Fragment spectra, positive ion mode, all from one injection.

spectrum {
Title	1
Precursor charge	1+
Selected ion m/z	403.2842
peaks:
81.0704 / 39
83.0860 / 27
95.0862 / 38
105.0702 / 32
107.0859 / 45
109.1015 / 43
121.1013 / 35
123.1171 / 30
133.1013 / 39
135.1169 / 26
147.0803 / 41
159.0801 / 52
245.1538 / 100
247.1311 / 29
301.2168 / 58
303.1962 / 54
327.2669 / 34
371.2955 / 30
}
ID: The ion is C25H39O4+. Eluted at 11.7 min.
Peak formulas, by exact mass: m/z 81.0704 C6H9+ | m/z 83.0860 C6H11+ | m/z 95.0862 C7H11+ | m/z 105.0702 C8H9+ | m/z 107.0859 C8H11+ | m/z 109.1015 C8H13+ | m/z 121.1013 C9H13+ | m/z 123.1171 C9H15+ | m/z 133.1013 C10H13+ | m/z 135.1169 C10H15+ | m/z 147.0803 C10H11O+ | m/z 159.0801 C11H11O+ | m/z 245.1538 C16H21O2+ | m/z 301.2168 C20H29O2+ | m/z 303.1962 C19H27O3+

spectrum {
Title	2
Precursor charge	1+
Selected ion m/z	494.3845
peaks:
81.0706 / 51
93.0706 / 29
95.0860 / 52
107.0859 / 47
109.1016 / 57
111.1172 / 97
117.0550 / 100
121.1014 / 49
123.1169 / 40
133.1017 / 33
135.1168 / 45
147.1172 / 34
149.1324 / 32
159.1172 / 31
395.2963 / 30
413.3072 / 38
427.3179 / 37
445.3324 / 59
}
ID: The ion is C29H52NO5+. Eluted at 11.6 min.
Peak formulas, by exact mass: m/z 81.0706 C6H9+ | m/z 93.0706 C7H9+ | m/z 95.0860 C7H11+ | m/z 107.0859 C8H11+ | m/z 109.1016 C8H13+ | m/z 111.1172 C8H15+ | m/z 117.0550 C5H9O3+ | m/z 121.1014 C9H13+ | m/z 123.1169 C9H15+ | m/z 133.1017 C10H13+ | m/z 135.1168 C10H15+ | m/z 147.1172 C11H15+ | m/z 149.1324 C11H17+ | m/z 159.1172 C12H15+ | m/z 395.2963 C27H39O2+ (loss of C2H13NO3) | m/z 445.3324 C28H45O4+ (loss of CH7NO)

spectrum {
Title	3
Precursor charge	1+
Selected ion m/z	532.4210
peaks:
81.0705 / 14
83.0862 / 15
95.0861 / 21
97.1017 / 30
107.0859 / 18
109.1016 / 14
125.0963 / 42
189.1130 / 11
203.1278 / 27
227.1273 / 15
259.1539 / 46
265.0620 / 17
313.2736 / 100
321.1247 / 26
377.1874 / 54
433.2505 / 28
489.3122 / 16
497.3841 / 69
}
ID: Best ion formula, uncertain: C29H58NO7+. Eluted at 11.7 min.
Peak formulas, by exact mass: m/z 81.0705 C6H9+ | m/z 83.0862 C6H11+ | m/z 95.0861 C7H11+ | m/z 97.1017 C7H13+ | m/z 107.0859 C8H11+ | m/z 109.1016 C8H13+ | m/z 125.0963 C8H13O+ | m/z 189.1130 C9H17O4+ | m/z 203.1278 C10H19O4+ | m/z 227.1273 C12H19O4+ | m/z 259.1539 C13H23O5+ | m/z 313.2736 C19H37O3+ | m/z 497.3841 C29H53O6+ (loss of H2O + NH3)

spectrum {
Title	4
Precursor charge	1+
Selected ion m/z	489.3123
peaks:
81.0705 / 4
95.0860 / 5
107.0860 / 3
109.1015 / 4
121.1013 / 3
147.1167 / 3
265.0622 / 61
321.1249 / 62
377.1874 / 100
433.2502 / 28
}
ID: Likely formula C29H45O4P ([M+H]+, ion C29H46O4P+). Class: Organic phosphoric acids and derivatives. Eluted at 11.7 min.
Candidates for C29H45O4P [M+H]+, with the chance of each: bis(2,4-ditert-butylphenyl) methyl phosphate, COP(=O)(Oc1ccc(C(C)(C)C)cc1C(C)(C)C)Oc1ccc(C(C)(C)C)cc1C(C)(C)C: 30% | Cc1cc(C(C)(C)C)c(OP(=O)(O)Oc2ccc(C(C)(C)C)cc2C(C)(C)C)c(C(C)(C)C)c1 (in silico): 8% | not listed: 62%
Peak formulas, by exact mass: m/z 81.0705 C6H9+ | m/z 95.0860 C7H11+ | m/z 109.1015 C8H13+ | m/z 265.0622 C13H14O4P+ | m/z 321.1249 C17H22O4P+ | m/z 377.1874 C21H30O4P+ | m/z 433.2502 C25H38O4P+ (loss of C4H8)

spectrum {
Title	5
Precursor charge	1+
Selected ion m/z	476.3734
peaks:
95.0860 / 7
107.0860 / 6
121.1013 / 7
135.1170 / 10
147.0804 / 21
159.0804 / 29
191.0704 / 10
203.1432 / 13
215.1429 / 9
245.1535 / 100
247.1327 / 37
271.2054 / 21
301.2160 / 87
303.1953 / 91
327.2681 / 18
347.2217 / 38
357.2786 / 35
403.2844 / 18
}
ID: The ion is C29H50NO4+. Eluted at 11.6 min.
Peak formulas, by exact mass: m/z 95.0860 C7H11+ | m/z 107.0860 C8H11+ | m/z 121.1013 C9H13+ | m/z 135.1170 C10H15+ | m/z 147.0804 C10H11O+ | m/z 159.0804 C11H11O+ | m/z 191.0704 C11H11O3+ | m/z 203.1432 C14H19O+ | m/z 215.1429 C15H19O+ | m/z 245.1535 C16H21O2+ | m/z 247.1327 C15H19O3+ | m/z 271.2054 C19H27O+ | m/z 301.2160 C20H29O2+ | m/z 303.1953 C19H27O3+ | m/z 327.2681 C23H35O+ | m/z 347.2217 C21H31O4+ | m/z 357.2786 C24H37O2+ | m/z 403.2844 C25H39O4+ (loss of C4H11N)

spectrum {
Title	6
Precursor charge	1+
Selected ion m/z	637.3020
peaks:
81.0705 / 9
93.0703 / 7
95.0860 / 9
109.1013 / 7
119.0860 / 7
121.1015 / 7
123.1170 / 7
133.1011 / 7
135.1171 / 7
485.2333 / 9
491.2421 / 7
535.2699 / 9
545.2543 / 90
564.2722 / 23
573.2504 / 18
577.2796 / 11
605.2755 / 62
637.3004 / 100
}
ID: Likely formula C37H40N4O6 ([M+H]+, ion C37H41N4O6+). Class: Tetrapyrroles and derivatives. Eluted at 11.6 min.
Peak formulas, by exact mass: m/z 81.0705 C6H9+ | m/z 93.0703 C7H9+ | m/z 95.0860 C7H11+ | m/z 109.1013 C8H13+ | m/z 119.0860 C9H11+ | m/z 121.1015 C9H13+ | m/z 123.1170 C9H15+ | m/z 133.1011 C10H13+ | m/z 135.1171 C10H15+ | m/z 535.2699 C33H35N4O3+ | m/z 545.2543 C34H33N4O3+ (loss of C3H8O3) | m/z 573.2504 C35H33N4O4+ (loss of C2H8O2) | m/z 605.2755 C36H37N4O5+ (loss of CH4O) | m/z 637.3004 C37H41N4O6+ (precursor)

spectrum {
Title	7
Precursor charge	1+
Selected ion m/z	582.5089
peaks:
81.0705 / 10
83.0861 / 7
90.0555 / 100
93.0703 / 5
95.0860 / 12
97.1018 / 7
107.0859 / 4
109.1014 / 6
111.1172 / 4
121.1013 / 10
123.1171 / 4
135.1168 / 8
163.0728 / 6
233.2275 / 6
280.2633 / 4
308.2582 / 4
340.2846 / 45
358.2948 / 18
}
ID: Likely formula C35H67NO5 ([M+H]+, ion C35H68NO5+). Class: Carboxylic acids and derivatives. Eluted at 12.1 min.
Candidates for C35H67NO5 [M+H]+, with the chance of each: COC(=O)CNC(=O)CC(CCCCCCCCCCCC(C)C)OC(=O)CCCCCCCCCCCC(C)C (in silico): 20% | not listed: 80%
Peak formulas, by exact mass: m/z 81.0705 C6H9+ | m/z 83.0861 C6H11+ | m/z 90.0555 C3H8NO2+ | m/z 93.0703 C7H9+ | m/z 95.0860 C7H11+ | m/z 97.1018 C7H13+ | m/z 107.0859 C8H11+ | m/z 109.1014 C8H13+ | m/z 111.1172 C8H15+ | m/z 121.1013 C9H13+ | m/z 123.1171 C9H15+ | m/z 135.1168 C10H15+ | m/z 233.2275 C17H29+ | m/z 280.2633 C18H34NO+ | m/z 308.2582 C19H34NO2+ | m/z 340.2846 C20H38NO3+ | m/z 358.2948 C20H40NO4+

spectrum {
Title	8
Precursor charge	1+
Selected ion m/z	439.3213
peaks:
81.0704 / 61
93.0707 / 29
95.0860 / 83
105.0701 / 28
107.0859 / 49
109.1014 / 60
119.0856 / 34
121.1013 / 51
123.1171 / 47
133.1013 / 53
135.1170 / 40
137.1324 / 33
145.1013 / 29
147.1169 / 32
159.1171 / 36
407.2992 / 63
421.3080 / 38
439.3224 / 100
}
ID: The ion is C29H43O3+. Eluted at 11.6 min.
Peak formulas, by exact mass: m/z 81.0704 C6H9+ | m/z 93.0707 C7H9+ | m/z 95.0860 C7H11+ | m/z 105.0701 C8H9+ | m/z 107.0859 C8H11+ | m/z 109.1014 C8H13+ | m/z 119.0856 C9H11+ | m/z 121.1013 C9H13+ | m/z 123.1171 C9H15+ | m/z 133.1013 C10H13+ | m/z 135.1170 C10H15+ | m/z 137.1324 C10H17+ | m/z 145.1013 C11H13+ | m/z 147.1169 C11H15+ | m/z 159.1171 C12H15+ | m/z 439.3224 C29H43O3+ (precursor)

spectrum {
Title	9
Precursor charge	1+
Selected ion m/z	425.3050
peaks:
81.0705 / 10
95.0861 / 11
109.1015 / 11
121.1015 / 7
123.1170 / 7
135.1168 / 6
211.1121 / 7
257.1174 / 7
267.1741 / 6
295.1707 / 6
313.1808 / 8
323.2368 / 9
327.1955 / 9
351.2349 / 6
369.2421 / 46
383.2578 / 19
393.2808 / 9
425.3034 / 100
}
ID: The ion is C28H41O3+. Eluted at 11.7 min.
Peak formulas, by exact mass: m/z 81.0705 C6H9+ | m/z 95.0861 C7H11+ | m/z 109.1015 C8H13+ | m/z 121.1015 C9H13+ | m/z 123.1170 C9H15+ | m/z 135.1168 C10H15+ | m/z 211.1121 C15H15O+ | m/z 257.1174 C16H17O3+ | m/z 267.1741 C19H23O+ | m/z 295.1707 C20H23O2+ | m/z 313.1808 C20H25O3+ | m/z 323.2368 C23H31O+ | m/z 327.1955 C21H27O3+ (loss of C7H14) | m/z 369.2421 C24H33O3+ (loss of C4H8) | m/z 383.2578 C25H35O3+ (loss of C3H6) | m/z 425.3034 C28H41O3+ (precursor)

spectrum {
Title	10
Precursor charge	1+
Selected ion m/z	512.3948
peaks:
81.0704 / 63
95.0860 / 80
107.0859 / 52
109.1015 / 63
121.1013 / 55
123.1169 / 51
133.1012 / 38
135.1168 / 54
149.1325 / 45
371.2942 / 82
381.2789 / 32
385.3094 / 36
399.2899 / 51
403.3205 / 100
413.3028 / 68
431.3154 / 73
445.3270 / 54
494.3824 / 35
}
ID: Best ion formula, uncertain: C29H54NO6+. Eluted at 11.7 min.
Peak formulas, by exact mass: m/z 81.0704 C6H9+ | m/z 95.0860 C7H11+ | m/z 107.0859 C8H11+ | m/z 109.1015 C8H13+ | m/z 121.1013 C9H13+ | m/z 123.1169 C9H15+ | m/z 133.1012 C10H13+ | m/z 135.1168 C10H15+ | m/z 149.1325 C11H17+ | m/z 381.2789 C26H37O2+ | m/z 399.2899 C26H39O3+ | m/z 403.3205 C26H43O3+ | m/z 431.3154 C27H43O4+ (loss of C2H11NO2)

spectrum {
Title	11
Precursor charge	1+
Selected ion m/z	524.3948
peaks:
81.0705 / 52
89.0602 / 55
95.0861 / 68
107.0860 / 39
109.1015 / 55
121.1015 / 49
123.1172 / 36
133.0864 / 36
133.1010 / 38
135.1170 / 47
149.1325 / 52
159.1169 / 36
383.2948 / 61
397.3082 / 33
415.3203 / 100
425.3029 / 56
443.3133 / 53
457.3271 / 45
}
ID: Likely formula C30H50O6 ([M+NH4]+, ion C30H54NO6+). Eluted at 11.7 min.
Peak formulas, by exact mass: m/z 81.0705 C6H9+ | m/z 95.0861 C7H11+ | m/z 107.0860 C8H11+ | m/z 109.1015 C8H13+ | m/z 121.1015 C9H13+ | m/z 123.1172 C9H15+ | m/z 133.1010 C10H13+ | m/z 135.1170 C10H15+ | m/z 149.1325 C11H17+ | m/z 159.1169 C12H15+ | m/z 415.3203 C27H43O3+

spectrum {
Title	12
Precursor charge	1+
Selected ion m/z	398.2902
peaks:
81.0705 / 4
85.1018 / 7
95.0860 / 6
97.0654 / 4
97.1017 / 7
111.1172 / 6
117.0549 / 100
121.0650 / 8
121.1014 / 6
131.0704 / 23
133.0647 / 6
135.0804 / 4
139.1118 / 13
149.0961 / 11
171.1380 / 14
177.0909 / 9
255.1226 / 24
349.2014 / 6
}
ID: Likely formula C22H36O5 ([M+NH4]+, ion C22H40NO5+). Eluted at 11.6 min.
Peak formulas, by exact mass: m/z 81.0705 C6H9+ | m/z 85.1018 C6H13+ | m/z 95.0860 C7H11+ | m/z 97.0654 C6H9O+ | m/z 97.1017 C7H13+ | m/z 111.1172 C8H15+ | m/z 117.0549 C5H9O3+ | m/z 121.0650 C8H9O+ | m/z 121.1014 C9H13+ | m/z 131.0704 C6H11O3+ | m/z 133.0647 C9H9O+ | m/z 135.0804 C9H11O+ | m/z 139.1118 C9H15O+ | m/z 149.0961 C10H13O+ | m/z 171.1380 C10H19O2+ | m/z 177.0909 C11H13O2+ | m/z 255.1226 C13H19O5+

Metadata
Source given for the study: environmental samples
MS platform: Q Exactive
Preparation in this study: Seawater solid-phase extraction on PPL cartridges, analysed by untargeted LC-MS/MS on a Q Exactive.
Material: coastal sea water DOM
Extract: PPL solid-phase extraction
Title: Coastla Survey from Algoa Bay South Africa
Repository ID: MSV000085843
